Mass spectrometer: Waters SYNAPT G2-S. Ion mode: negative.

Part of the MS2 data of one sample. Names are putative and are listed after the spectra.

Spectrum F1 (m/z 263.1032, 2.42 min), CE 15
109.041;0.18 [C5H5N2O-]  127.051;0.59 [C5H7N2O2-]  128.035;0.20 [C5H6NO3- (*C(CCC(N)=O)C(=O)O)]
128.054;0.07  145.062;1.00 [C5H9N2O3- (*NC(CCC(N)=O)C(=O)O)]  146.063;0.10
Spectrum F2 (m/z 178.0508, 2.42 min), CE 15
77.040;0.34 [C6H5-]  78.038;0.04  132.045;0.36 [C8H6NO-]
134.062;1.00 [C8H8NO-]  134.157;0.03  135.065;0.13
136.067;0.03  160.041;0.05 [C9H6NO2-]  169.788;0.03
176.174;0.04  178.051;0.44 [precursor]
Spectrum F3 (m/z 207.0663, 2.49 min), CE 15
107.051;0.32 [C7H7O-]  109.030;0.49 [C6H5O2-]  120.945;0.23
122.038;0.60  123.045;0.29 [C7H7O2-]  134.038;0.16
135.047;0.16  150.033;0.82  151.043;0.21
160.052;0.21  161.062;0.17 [C10H9O2-]  162.068;0.19
163.076;1.00 [C10H11O2-]  164.081;0.22  164.967;0.21
187.069;0.13
Spectrum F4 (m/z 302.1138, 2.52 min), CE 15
84.045;0.07 [C4H6NO-]  101.073;0.07 [C4H9N2O-]  125.063;0.04
127.051;0.67 [C5H7N2O2-]  128.034;0.07 [C5H6NO3-]  128.053;0.10
130.088;0.07  131.070;0.04  136.016;0.05
145.061;1.00 [C5H9N2O3-]  146.065;0.15  149.996;0.06
153.983;0.04  156.046;0.06 [C10H6NO-]  159.081;0.04 [C11H11O-]
192.986;0.08  194.091;0.04  200.915;0.06
206.054;0.07  207.031;0.04  219.101;0.04
239.946;0.04  240.112;0.05  250.181;0.06
259.155;0.06  260.737;0.07  275.800;0.05
302.115;0.08 [precursor]
Spectrum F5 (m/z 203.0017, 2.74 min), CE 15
122.037;0.15  123.045;1.00 [C7H7O2-]  124.049;0.10
203.003;0.04 [precursor]
Spectrum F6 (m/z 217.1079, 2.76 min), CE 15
89.023;0.09 [C3H5O3-]  107.050;0.14 [C7H7O-]  112.086;0.13
113.097;0.04 [C7H13O-]  121.065;0.06 [C8H9O-]  131.039;0.04
131.128;0.04  137.026;0.09  139.040;0.46 [C7H7O3-]
139.077;0.11 [C8H11O2-]  155.107;0.47 [C9H15O2-]  155.176;0.09
157.087;1.00 [C8H13O3-]  157.201;0.06  158.088;0.10
158.093;0.08  199.100;0.06  207.183;0.04
Spectrum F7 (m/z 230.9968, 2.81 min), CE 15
92.026;0.36  136.017;0.14  137.020;0.04
151.040;1.00 [C8H7O3-]  152.043;0.11
Spectrum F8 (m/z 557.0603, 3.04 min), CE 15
85.030;0.04  113.025;0.08 [C5H5O3-]  164.011;0.04
199.041;0.05 [C12H7O3-]  229.018;0.08 [C9H9O5S-]  242.058;0.09
254.984;0.04 [C2H7O14-]  286.049;0.09  301.072;1.00
302.075;0.20  303.078;0.03  381.029;0.59 [C16H13O9S-]
382.031;0.19  383.029;0.05  477.105;0.20 [C22H21O12-]
478.108;0.06  557.060;0.10 [precursor]
Spectrum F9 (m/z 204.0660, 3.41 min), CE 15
62.040;0.07  69.005;0.08  71.091;0.04
94.985;0.08  98.099;0.07  111.934;0.06
116.051;0.19 [C8H6N-]  117.052;0.06  122.923;0.04
127.114;0.11  128.050;0.18 [C9H6N-]  130.065;0.39 [C9H8N-]
131.068;0.09  142.065;0.19 [C10H8N-]  143.070;0.31
144.054;0.04  152.947;0.10  156.045;0.05 [C10H6NO-]
158.061;1.00 [C10H8NO-]  160.077;0.07 [C10H10NO-]  187.053;0.07
193.945;0.06  204.065;0.09 [precursor]
Spectrum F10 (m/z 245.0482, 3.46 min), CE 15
121.029;0.09 [C7H5O2-]  122.037;0.08  135.081;0.05 [C9H11O-]
165.092;1.00 [C10H13O2-]  166.095;0.12  245.049;0.08 [precursor]
Spectrum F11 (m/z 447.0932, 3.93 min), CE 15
65.002;0.03 [C4HO-]  83.013;0.05 [C4H3O2-]  107.014;0.10
119.050;0.21 [C8H7O-]  151.003;0.35  152.007;0.04
177.020;0.05  187.041;0.03 [C11H7O3-]  271.061;1.00 [C15H11O5-]
272.065;0.13  273.067;0.03
Spectrum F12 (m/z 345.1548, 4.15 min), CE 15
71.011;0.01  72.993;0.01 [C2HO3-]  75.009;0.03 [C2H3O3-]
85.029;0.04 [C4H5O2-]  87.009;0.01 [C3H3O3-]  95.014;0.02 [C5H3O2-]
99.008;0.01 [C4H3O3-]  101.023;0.01  112.016;0.01
113.025;0.06 [C5H5O3-]  116.013;0.01  134.940;0.01
138.101;0.01  151.113;0.01 [C10H15O-]  167.106;0.01
168.112;0.01  169.120;0.01  214.999;0.01
237.150;0.01 [C14H21O3-]  270.142;0.01  298.131;0.01
309.133;0.01 [C16H21O6-]  327.143;0.03 [C16H23O7-]  328.151;0.01
345.155;1.00 [precursor]
Spectrum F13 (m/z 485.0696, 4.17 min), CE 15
65.001;0.12 [C2H2NaO-]  75.009;0.11 [C2H3O3-]  94.979;0.17
106.040;0.13  107.015;0.24  134.037;0.10
135.045;0.43 [C8H7O2-]  151.005;1.00  152.006;0.12
164.013;0.21  216.112;0.12  223.000;0.25
242.811;0.10  246.925;0.16  265.045;0.11
286.844;0.13  287.058;0.10 [C15H11O6-]  294.863;0.11
308.814;0.12  309.036;0.45 [C15H10NaO6-]  310.040;0.28
333.061;0.68  348.968;0.12  379.701;0.20
410.086;0.10  416.202;0.12  443.672;0.12
485.070;0.85 [precursor]
Spectrum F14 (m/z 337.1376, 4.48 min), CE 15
109.041;0.08 [C5H5N2O-]  127.052;0.49 [C5H7N2O2-]  128.035;0.04
140.109;0.12 [C8H14NO-]  145.059;0.13 [C3H10N2NaO3-]  145.063;0.31
146.067;0.06  207.150;0.38 [C12H19N2O-]  208.153;0.03
208.858;0.05  212.232;0.05  225.163;0.08 [C12H21N2O2-]
251.139;0.30  269.150;1.00  270.154;0.16
Spectrum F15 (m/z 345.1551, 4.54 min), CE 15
71.014;0.02 [C3H3O2-]  75.009;0.03 [C2H3O3-]  85.030;0.09 [C4H5O2-]
86.033;0.01  87.009;0.02 [C3H3O3-]  95.014;0.01 [C5H3O2-]
99.009;0.02 [C4H3O3-]  113.025;0.12 [C5H5O3-]  114.028;0.01
115.003;0.01 [C4H3O4-]  117.019;0.01 [C4H5O4-]  129.020;0.01 [C5H5O4-]
157.014;0.01 [C6H5O5-]  175.024;0.01 [C6H7O6-]  285.133;0.02 [C14H21O6-]
327.144;0.01 [C16H23O7-]  345.155;1.00 [precursor]
Spectrum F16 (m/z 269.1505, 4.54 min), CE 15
84.048;0.03  101.073;0.05 [C4H9N2O-]  109.041;0.25 [C5H5N2O-]
127.051;0.81 [C5H7N2O2-]  128.035;0.22 [C5H6NO3-]  128.049;0.03
128.055;0.03  139.113;0.04  140.108;0.52 [C8H14NO-]
141.111;0.06  145.061;1.00 [C5H9N2O3-]  146.065;0.09
166.124;0.08 [C10H16NO-]  178.831;0.03  180.102;0.03
207.150;0.85 [C12H19N2O-]  208.153;0.05  251.140;0.06 [C13H19N2O3-]
269.151;0.20 [precursor]
Spectrum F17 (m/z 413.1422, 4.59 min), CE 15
113.024;0.06 [C5H5O3-]  345.155;1.00  346.159;0.20
347.166;0.06
Spectrum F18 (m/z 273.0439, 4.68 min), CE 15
79.958;0.09  104.885;0.03  109.028;0.03
132.927;0.03  135.045;0.41 [C8H7O2-]  136.044;0.04
136.052;0.04  149.063;0.08  163.040;1.00 [C9H7O3-]
164.042;0.16  178.063;0.20  178.068;0.09
193.087;0.17 [C11H13O3-]  195.046;0.04  197.065;0.10
208.868;0.03
Spectrum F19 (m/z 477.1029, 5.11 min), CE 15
71.014;0.03  85.030;0.05 [C4H5O2-]  113.024;0.08 [C5H5O3-]
125.024;0.03  134.038;0.05  136.016;0.05
149.064;0.03  151.004;0.06  158.038;0.05
164.011;0.09  174.033;0.07  175.024;0.04 [C6H7O6-]
175.039;0.03  199.040;0.11 [C12H7O3-]  200.047;0.08
201.020;0.05  214.064;0.05  215.037;0.04
215.072;0.07 [C13H11O3-]  227.037;0.04 [C13H7O4-]  241.049;0.04 [C14H9O4-]
242.059;0.15  257.082;0.08 [C15H13O4-]  286.048;0.14
301.072;1.00 [C16H13O6-]  302.075;0.21  345.152;0.03
477.104;0.26 [precursor]
Spectrum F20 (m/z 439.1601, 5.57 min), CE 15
85.030;0.09 [C4H5O2-]  95.015;0.06 [C5H3O2-]  99.008;0.04
113.025;0.20 [C5H5O3-]  136.052;0.08  149.061;0.30 [C9H9O2-]
150.070;0.09  151.076;0.07 [C9H11O2-]  163.077;0.04 [C10H11O2-]
178.061;0.03  203.109;0.04  204.115;0.12
218.132;0.46  219.138;1.00 [C14H19O2-]  220.141;0.10
262.120;0.19  263.127;0.26 [C15H19O4-]  264.132;0.05
377.158;0.06 [C20H25O7-]  421.151;0.04  439.160;0.75 [precursor]
Spectrum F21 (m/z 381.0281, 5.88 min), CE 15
107.014;0.03  108.022;0.05  134.037;0.09
136.017;0.06  149.061;0.03  151.004;0.09
164.012;0.12  174.033;0.04  199.040;0.09 [C12H7O3-]
200.047;0.04  201.019;0.06  229.018;0.12 [C9H9O5S-]
241.051;0.03  242.058;0.11  257.082;0.05 [C15H13O4-]
285.040;0.03  286.048;0.11  301.072;1.00 [C16H13O6-]
302.075;0.18  303.077;0.03  381.028;0.31 [precursor]
Spectrum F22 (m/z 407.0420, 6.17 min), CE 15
177.019;0.07 [C9H5O4-]  225.053;0.03  254.021;0.10
269.044;0.23 [C15H9O5-]  282.017;0.04  295.024;0.06
297.039;0.80 [C16H9O6-]  298.042;0.22  311.051;0.03
312.061;0.18  313.065;0.04  327.086;1.00 [C18H15O6-]
328.088;0.20  329.088;0.03  407.041;0.05 [precursor]

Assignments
F1 (263.1032): Putatively Phenylacetylglutamine (C13H16N2O4, [M-H]-): NC(=O)CCC(NC(=O)Cc1ccccc1)C(=O)O. Class: Organic acids and derivatives > Carboxylic acids and derivatives.
F2 (178.0508): Composition C9H8NO3-; not identified further.
F3 (207.0663): Composition C11H11O4-; not identified further. Class: Phenols. Possibly formed in the source.
F4 (302.1138): C15H16N3O4-; most likely C15H17N3O4 as [M-H]-. No structure assigned. Class: Carboxylic acids and derivatives.
Possible structures for C15H17N3O4 [M-H]- (probability): indol-3-ylacetylglutamine, NC(=O)CCC(NC(=O)Cc1c[nH]c2ccccc12)C(=O)O, p=0.38 | other, p=0.62
F5 (203.0017): C7H7O5S-; most likely C7H8O5S as [M-H]-. No structure assigned. Class: Organic sulfuric acids and derivatives.
Possible structures for C7H8O5S [M-H]- (probability): 2-Methoxyphenol sulfate, COc1ccccc1OS(=O)(=O)O, p=0.26 | 3-Methoxyphenol sulfate, COc1cccc(OS(=O)(=O)O)c1, p=0.07 | other, p=0.67
F6 (217.1079): Composition C10H17O5-; not identified further.
F7 (230.9968): C8H7O6S-; most likely C8H8O6S as [M-H]-. No structure assigned.
Possible structures for C8H8O6S [M-H]- (probability): methyl-4-hydroxybenzoate O-sulfate, COC(=O)c1ccc(OS(=O)(=O)O)cc1, p=0.49 | Vanillin-4-sulfate, COc1cc(C=O)ccc1OS(=O)(=O)O, p=0.04 | COC(=O)c1cccc(OS(=O)(=O)O)c1 (in silico), p=0.03 | other, p=0.44
F8 (557.0603): C22H21O15S-; most likely C22H22O15S as [M-H]-. No structure assigned.
F9 (204.0660): Composition C11H10NO3-; not identified further. Class: Indoles and derivatives.
F10 (245.0482): C10H13O5S-; most likely C10H14O5S as [M-H]-. No structure assigned. Class: Organic sulfuric acids and derivatives.
Possible structures for C10H14O5S [M-H]- (probability): CC(C)c1ccc(CO)cc1OS(=O)(=O)O (in silico), p=0.14 | other, p=0.86
F11 (447.0932): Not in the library, but it fragments like Luteolin 3'-o-glucuronide (O=C(O)C1OC(Oc2cc(-c3cc(=O)c4c(O)cc(O)cc4o3)ccc2O)C(O)C(O)C1O) offset by -13.9793 = +H2 -O. Ion C21H19O11-, neutral C21H20O11. Probably a carbonyl reduced to CH2; the site is not known. The scaffold is a hypothesis.
F12 (345.1548): C16H25O8-; most likely C16H26O8 as [M-H]-. No structure assigned.
F13 (485.0696): C21H18NaO12-; most likely C21H20O12 as [M+Na-2H]-. No structure assigned. This ion alone may not settle the call.
F14 (337.1376): C14H22N2NaO6-; most likely C13H22N2O4 as [M-H+HCOONa]-. No structure assigned. Class: Carboxylic acids and derivatives. This ion alone may not settle the call.
F15 (345.1551): Composition C16H25O8-; not identified further.
F16 (269.1505): Composition C13H21N2O4-; not identified further. Class: Carboxylic acids and derivatives.
F17 (413.1422): Composition C17H26NaO10-; not identified further. This ion alone may not settle the call.
F18 (273.0439): C11H13O6S-; most likely C11H14O6S as [M-H]-. No structure assigned. Class: Organic sulfuric acids and derivatives.
Possible structures for C11H14O6S [M-H]- (probability): (2,6-dimethoxy-4-prop-2-enylphenyl) hydrogen sulfate, C=CCc1cc(OC)c(OS(=O)(=O)O)c(OC)c1, p=0.30 | other, p=0.70
F19 (477.1029): C22H21O12-; most likely C22H22O12 as [M-H]-. No structure assigned. Class: Flavonoids.
Possible structures for C22H22O12 [M-H]- (probability): Hesperetin 7-O-glucuronide, COc1ccc(C2CC(=O)c3c(O)cc(OC4OC(C(=O)O)C(O)C(O)C4O)cc3O2)cc1O, p=0.10 | other, p=0.90
F20 (439.1601): C21H27O10-; most likely C21H28O10 as [M-H]-. No structure assigned.
Possible structures for C21H28O10 [M-H]- (probability): gamma-CEHC glucuronide, Cc1c(OC2OC(C(=O)O)C(O)C(O)C2O)cc2c(c1C)OC(C)(CCC(=O)O)CC2, p=0.44 | other, p=0.56
F21 (381.0281): C16H13O9S-; most likely C16H14O9S as [M-H]-. No structure assigned.
Possible structures for C16H14O9S [M-H]- (probability): hesperetin 3'-O-sulfate, COc1ccc(C2CC(=O)c3c(O)cc(O)cc3O2)cc1OS(=O)(=O)O, p=0.11 | COc1cc(C2CC(=O)c3c(O)cc(O)cc3O2)ccc1OS(=O)(=O)O (in silico), p=0.03 | other, p=0.86
F22 (407.0420): C18H15O9S-; most likely C18H16O9S as [M-H]-. No structure assigned. Class: Flavonoids.
